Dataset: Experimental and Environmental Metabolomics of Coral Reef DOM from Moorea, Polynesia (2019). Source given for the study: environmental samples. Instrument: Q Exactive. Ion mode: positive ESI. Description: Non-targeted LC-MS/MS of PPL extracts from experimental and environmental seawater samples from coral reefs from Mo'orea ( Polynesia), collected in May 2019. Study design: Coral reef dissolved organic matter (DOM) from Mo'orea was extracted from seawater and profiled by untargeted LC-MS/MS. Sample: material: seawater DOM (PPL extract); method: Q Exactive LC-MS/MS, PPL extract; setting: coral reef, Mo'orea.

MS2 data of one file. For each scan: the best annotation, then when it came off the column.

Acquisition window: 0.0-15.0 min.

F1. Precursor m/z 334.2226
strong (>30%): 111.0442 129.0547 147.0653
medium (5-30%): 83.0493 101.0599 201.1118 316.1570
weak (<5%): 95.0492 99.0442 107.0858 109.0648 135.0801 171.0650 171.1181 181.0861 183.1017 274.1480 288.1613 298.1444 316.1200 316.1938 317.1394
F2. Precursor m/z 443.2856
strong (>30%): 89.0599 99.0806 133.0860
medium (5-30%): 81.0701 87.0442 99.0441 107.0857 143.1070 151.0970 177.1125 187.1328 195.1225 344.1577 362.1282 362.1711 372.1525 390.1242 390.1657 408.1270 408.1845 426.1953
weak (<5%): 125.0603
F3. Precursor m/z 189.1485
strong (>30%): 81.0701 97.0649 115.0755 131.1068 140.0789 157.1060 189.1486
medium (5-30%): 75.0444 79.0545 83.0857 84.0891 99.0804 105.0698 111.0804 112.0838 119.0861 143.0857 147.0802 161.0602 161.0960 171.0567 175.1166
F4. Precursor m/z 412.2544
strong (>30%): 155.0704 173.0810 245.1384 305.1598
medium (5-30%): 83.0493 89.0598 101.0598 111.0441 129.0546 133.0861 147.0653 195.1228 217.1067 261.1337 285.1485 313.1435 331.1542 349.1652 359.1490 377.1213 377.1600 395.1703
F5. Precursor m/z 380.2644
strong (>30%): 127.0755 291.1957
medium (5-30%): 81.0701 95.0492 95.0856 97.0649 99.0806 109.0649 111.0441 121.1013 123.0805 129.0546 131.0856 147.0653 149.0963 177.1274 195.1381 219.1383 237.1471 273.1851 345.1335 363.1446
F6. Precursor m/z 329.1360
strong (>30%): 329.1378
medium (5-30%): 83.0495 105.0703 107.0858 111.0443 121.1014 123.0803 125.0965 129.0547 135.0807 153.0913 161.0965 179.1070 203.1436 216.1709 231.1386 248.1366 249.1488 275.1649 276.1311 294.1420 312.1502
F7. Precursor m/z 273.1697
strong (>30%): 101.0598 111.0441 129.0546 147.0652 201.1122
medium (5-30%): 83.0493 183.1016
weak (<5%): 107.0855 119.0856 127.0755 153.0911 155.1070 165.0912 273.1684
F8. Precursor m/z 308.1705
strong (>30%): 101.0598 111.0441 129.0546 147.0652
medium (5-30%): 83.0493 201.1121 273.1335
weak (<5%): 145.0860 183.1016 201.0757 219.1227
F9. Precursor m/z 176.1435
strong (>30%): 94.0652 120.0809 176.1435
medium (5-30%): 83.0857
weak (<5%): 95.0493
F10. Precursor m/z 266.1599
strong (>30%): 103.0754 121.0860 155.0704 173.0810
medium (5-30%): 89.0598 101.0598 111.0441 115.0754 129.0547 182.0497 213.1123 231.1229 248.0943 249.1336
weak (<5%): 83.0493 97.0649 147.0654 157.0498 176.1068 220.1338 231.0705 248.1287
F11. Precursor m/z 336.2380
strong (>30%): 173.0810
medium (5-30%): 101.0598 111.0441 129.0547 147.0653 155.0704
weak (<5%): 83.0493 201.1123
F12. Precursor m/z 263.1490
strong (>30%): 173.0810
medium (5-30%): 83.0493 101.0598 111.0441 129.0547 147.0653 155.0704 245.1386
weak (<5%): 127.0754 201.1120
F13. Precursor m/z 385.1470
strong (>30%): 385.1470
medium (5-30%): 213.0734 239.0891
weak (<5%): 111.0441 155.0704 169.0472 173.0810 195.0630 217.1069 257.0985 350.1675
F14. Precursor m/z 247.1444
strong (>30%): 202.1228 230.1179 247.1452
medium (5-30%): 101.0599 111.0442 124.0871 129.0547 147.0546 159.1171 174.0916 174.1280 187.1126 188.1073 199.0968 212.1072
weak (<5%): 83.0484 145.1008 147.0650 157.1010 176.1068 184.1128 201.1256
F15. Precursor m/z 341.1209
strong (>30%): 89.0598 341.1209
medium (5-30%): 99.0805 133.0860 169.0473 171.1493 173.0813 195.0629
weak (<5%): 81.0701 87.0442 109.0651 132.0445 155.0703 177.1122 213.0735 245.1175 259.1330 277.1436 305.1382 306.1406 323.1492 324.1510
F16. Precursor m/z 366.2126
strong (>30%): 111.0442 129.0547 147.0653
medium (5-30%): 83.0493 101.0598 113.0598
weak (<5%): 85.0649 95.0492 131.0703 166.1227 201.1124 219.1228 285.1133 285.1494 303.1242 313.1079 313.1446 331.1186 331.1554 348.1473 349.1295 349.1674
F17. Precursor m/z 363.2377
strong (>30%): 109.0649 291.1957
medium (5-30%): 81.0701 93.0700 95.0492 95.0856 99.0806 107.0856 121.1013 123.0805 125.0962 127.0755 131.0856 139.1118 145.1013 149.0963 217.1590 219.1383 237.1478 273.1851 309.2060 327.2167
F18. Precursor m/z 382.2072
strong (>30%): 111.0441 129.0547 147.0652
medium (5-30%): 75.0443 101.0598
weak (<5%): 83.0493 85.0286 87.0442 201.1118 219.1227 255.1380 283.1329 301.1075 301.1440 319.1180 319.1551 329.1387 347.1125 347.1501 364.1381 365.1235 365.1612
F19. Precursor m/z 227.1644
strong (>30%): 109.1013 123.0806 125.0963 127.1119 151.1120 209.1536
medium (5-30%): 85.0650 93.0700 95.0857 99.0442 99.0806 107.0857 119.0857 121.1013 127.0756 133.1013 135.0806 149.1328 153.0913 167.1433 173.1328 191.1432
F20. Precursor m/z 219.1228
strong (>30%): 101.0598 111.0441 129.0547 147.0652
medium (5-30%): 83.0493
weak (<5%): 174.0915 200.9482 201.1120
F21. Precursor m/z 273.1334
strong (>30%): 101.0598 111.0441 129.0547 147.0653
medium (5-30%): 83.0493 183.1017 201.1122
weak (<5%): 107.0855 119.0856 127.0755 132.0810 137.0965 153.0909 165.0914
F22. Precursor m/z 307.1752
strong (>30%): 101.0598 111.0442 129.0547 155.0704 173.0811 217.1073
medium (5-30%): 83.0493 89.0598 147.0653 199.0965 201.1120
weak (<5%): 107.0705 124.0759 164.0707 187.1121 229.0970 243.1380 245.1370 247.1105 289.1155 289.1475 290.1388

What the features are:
F1 (334.2226): Fragment formulas: 201.1118 C10H17O4+, 111.0442 C6H7O2+, 101.0599 C5H9O2+, 83.0493 C5H7O+. Likely formula C16H28O6 ([M+NH4]+, ion C16H32NO6+). Confidence 0.98. tR 5.56 min.
F2 (443.2856): Likely formula C20H42O10 ([M+H]+, ion C20H43O10+). Likely class: Organooxygen compounds. Confidence 0.93. tR 4.99 min.
Chance of each structure for C20H42O10 [M+H]+: CCC(CO)(COCCOCCOCCO)COCCOCCOCCOCCO (in silico): 0.08 | CCC(COCCOCCO)(COCCOCCO)COCCOCCOCCO: 0.07 | CCC(O)COCCOCCOCCOCCOCCOCCOCCOCCO: 0.04 | OCCOCCOCCOCCOCCCCC(O)COCCOCCOCCO (in silico): 0.03 | none of these: 0.78
F3 (189.1485): Fragment formulas: 131.1068 C7H15O2+, 115.0755 C6H11O2+. Composition C10H21O3+; not identified further. Confidence 0.99. tR 4.60 min.
F4 (412.2544): Likely formula C18H34O9 ([M+NH4]+, ion C18H38NO9+). tR 5.32 min.
F5 (380.2644): Peaks explained: 291.1957 C18H27O3+, 127.0755 C7H11O2+, 123.0805 C8H11O+, 109.0649 C7H9O+, 99.0806 C6H11O+, 81.0701 C6H9+. Likely formula C18H34O7 ([M+NH4]+, ion C18H38NO7+). Confidence 0.91. tR 5.49 min.
F6 (329.1360): Composition C17H22NaO5+; not identified further. This ion alone may not settle the call. Confidence 0.94. tR 5.55 min.
F7 (273.1697): Composition C14H25O5+; not identified further. tR 5.46 min.
F8 (308.1705): Composition C13H26NO7+; not identified further. tR 5.44 min.
F9 (176.1435): Assigned ions: 120.0809 C8H10N+, 94.0652 C6H8N+, 83.0857 C6H11+. Composition C12H18N+; not identified further. Confidence 1.00. tR 5.11 min.
F10 (266.1599): Peaks explained: 213.1123 C11H17O4+, 173.0810 C8H13O4+, 155.0704 C8H11O3+, 121.0860 C5H13O3+, 111.0441 C6H7O2+, 103.0754 C5H11O2+. Likely formula C11H20O6 ([M+NH4]+, ion C11H24NO6+). Likely class: Hydroxy acids and derivatives. Confidence 1.00. tR 4.68 min.
Chance of each structure for C11H20O6 [M+NH4]+: 6-[2-(2-methoxyethoxy)ethoxy]-6-oxohexanoic acid, COCCOCCOC(=O)CCCCC(=O)O: 0.50 | none of these: 0.50
F11 (336.2380): Likely formula C16H30O6 ([M+NH4]+, ion C16H34NO6+). tR 5.49 min.
F12 (263.1490): Likely formula C12H22O6 ([M+H]+, ion C12H23O6+). tR 4.56 min.
F13 (385.1470): Main product ions: 239.0891 C10H16NaO5+, 217.1069 C10H17O5+, 213.0734 C8H14NaO5+, 173.0810 C8H13O4+. Likely formula C16H26O9 ([M+Na]+, ion C16H26NaO9+). Likely class: Carboxylic acids and derivatives. Confidence 1.00. tR 5.64 min.
Chance of each structure for C16H26O9 [M+Na]+: O=C(O)CCCCC(=O)OCCOC(=O)CCCCC(=O)OCCO (in silico): 0.19 | none of these: 0.81
F14 (247.1444): Composition C14H19N2O2+; not identified further. tR 5.11 min.
F15 (341.1209): Likely formula C14H22O8 ([M+Na]+, ion C14H22NaO8+). tR 5.64 min.
F16 (366.2126): Likely formula C16H28O8 ([M+NH4]+, ion C16H32NO8+). tR 4.93 min.
F17 (363.2377): Likely formula C18H34O7 ([M+H]+, ion C18H35O7+). tR 5.49 min.
F18 (382.2072): Fragments: 219.1227 C10H19O5+, 201.1118 C10H17O4+, 111.0441 C6H7O2+, 101.0598 C5H9O2+, 83.0493 C5H7O+, 75.0443 C3H7O2+. Likely formula C16H28O9 ([M+NH4]+, ion C16H32NO9+). Confidence 0.97. tR 4.52 min.
F19 (227.1644): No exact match. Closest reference: 7-methylidene-10-oxo-4-propan-2-ylundec-5-enoic acid, C=C(C=CC(CCC(=O)O)C(C)C)CCC(C)=O ([M+H]+ 253.1798), shifted by -26.0157 (-C2H2). That gives C13H22O3 ([M+H]+). The formula is firmer than the structure. tR 4.97 min.
F20 (219.1228): Likely formula C10H18O5 ([M+H]+, ion C10H19O5+). tR 4.55 min.
F21 (273.1334): Composition C13H21O6+; not identified further. tR 5.45 min.
F22 (307.1752): Main product ions: 217.1073 C10H17O5+, 173.0811 C8H13O4+. Likely formula C14H26O7 ([M+H]+, ion C14H27O7+). Likely class: Fatty Acyls. Confidence 1.00. tR 4.81 min.
